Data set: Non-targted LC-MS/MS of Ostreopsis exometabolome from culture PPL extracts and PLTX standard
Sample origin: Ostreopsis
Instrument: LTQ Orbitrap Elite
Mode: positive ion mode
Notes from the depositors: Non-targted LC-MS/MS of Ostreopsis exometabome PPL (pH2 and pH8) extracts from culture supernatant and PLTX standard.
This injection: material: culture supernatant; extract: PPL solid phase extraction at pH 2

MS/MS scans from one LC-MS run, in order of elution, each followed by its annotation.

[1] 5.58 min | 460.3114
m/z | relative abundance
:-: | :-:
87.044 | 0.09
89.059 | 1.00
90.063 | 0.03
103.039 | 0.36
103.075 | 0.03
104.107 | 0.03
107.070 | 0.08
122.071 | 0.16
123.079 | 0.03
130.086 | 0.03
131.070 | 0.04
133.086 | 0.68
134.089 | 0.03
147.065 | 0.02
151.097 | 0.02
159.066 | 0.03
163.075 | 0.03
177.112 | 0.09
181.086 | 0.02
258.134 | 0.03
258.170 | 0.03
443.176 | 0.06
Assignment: C20H46NO10+; most likely C20H42O10 as [M+NH4]+. No structure assigned. Class: Organooxygen compounds. (p = 0.93).
Possible structures for C20H42O10 [M+NH4]+ (probability): OCCOCCOCCOCCOCCCCOCCOCCOCCOCCO (48%); PEG-10EO, CCOCCOCCOCCOCCOCCOCCOCCOCCOCCO (8%); other (44%)
Annotated peaks: 87.044 = C4H7O2+; 89.059 = C4H9O2+; 103.039 = C4H7O3+; 107.070 = C4H11O3+; 131.070 = C6H11O3+; 133.086 = C6H13O3+; 177.112 = C8H17O4+

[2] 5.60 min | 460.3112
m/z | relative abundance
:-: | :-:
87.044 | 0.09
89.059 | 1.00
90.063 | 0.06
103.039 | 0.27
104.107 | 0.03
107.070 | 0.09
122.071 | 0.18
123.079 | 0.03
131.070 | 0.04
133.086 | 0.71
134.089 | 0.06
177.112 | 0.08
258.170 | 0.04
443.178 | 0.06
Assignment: C20H46NO10+; most likely C20H42O10 as [M+NH4]+. No structure assigned. Class: Organooxygen compounds. (p = 0.94).
Possible structures for C20H42O10 [M+NH4]+ (probability): OCCOCCOCCOCCOCCCCOCCOCCOCCOCCO (48%); PEG-10EO, CCOCCOCCOCCOCCOCCOCCOCCOCCOCCO (8%); other (44%)
Annotated peaks: 87.044 = C4H7O2+; 89.059 = C4H9O2+; 103.039 = C4H7O3+; 107.070 = C4H11O3+; 131.070 = C6H11O3+; 133.086 = C6H13O3+; 177.112 = C8H17O4+

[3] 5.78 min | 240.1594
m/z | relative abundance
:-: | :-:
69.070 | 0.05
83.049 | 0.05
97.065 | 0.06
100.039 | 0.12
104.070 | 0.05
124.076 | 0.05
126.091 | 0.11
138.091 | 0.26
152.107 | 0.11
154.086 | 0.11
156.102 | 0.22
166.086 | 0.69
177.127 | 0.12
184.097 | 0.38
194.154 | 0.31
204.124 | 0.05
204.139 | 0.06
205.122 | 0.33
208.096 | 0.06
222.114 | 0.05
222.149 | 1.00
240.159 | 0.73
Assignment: C13H22NO3+; most likely C13H21NO3 as [M+H]+. No structure assigned. (p = 0.88).
Annotated peaks: 69.070 = C5H9+; 83.049 = C5H7O+; 97.065 = C6H9O+; 100.039 = C4H6NO2+; 104.070 = C4H10NO2+; 124.076 = C7H10NO+; 126.091 = C7H12NO+; 138.091 = C8H12NO+; 152.107 = C9H14NO+ loss of C4H8O2; 154.086 = C8H12NO2+ loss of C5H10O; 156.102 = C8H14NO2+ loss of C5H8O; 166.086 = C9H12NO2+ loss of C4H10O; 177.127 = C12H17O+ loss of CH5NO2; 184.097 = C9H14NO3+ loss of C4H8; 194.154 = C12H20NO+ loss of CH2O2; 204.139 = C13H18NO+ loss of 2 H2O; 205.122 = C13H17O2+ loss of H2O + NH3; 222.149 = C13H20NO2+ loss of H2O; 240.159 = C13H22NO3+ precursor

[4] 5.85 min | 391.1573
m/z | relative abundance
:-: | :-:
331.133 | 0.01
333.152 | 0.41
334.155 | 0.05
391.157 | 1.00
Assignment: C15H28NaO10+; most likely C15H28O10 as [M+Na]+. No structure assigned. (p = 0.97).
Possible structures for C15H28O10 [M+Na]+ (probability): COC(=O)COCCOCCOCCOCCOCCOCC(=O)O (43%); other (57%)
Annotated peaks: 333.152 = C13H26NaO8+ loss of C2H2O2; 391.157 = C15H28NaO10+ precursor

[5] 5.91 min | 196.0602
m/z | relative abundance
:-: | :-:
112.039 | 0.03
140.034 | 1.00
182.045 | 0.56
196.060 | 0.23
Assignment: C9H10NO4+; most likely C9H9NO4 as [M+H]+. No structure assigned. Class: Pyridines and derivatives. (p = 0.99).
Possible structures for C9H9NO4 [M+H]+ (probability): COC(=O)c1cccc(C(=O)OC)n1 (37%); other (63%)
Annotated peaks: 140.034 = C6H6NO3+ loss of C3H4O; 182.045 = C8H8NO4+ loss of CH2; 196.060 = C9H10NO4+ precursor
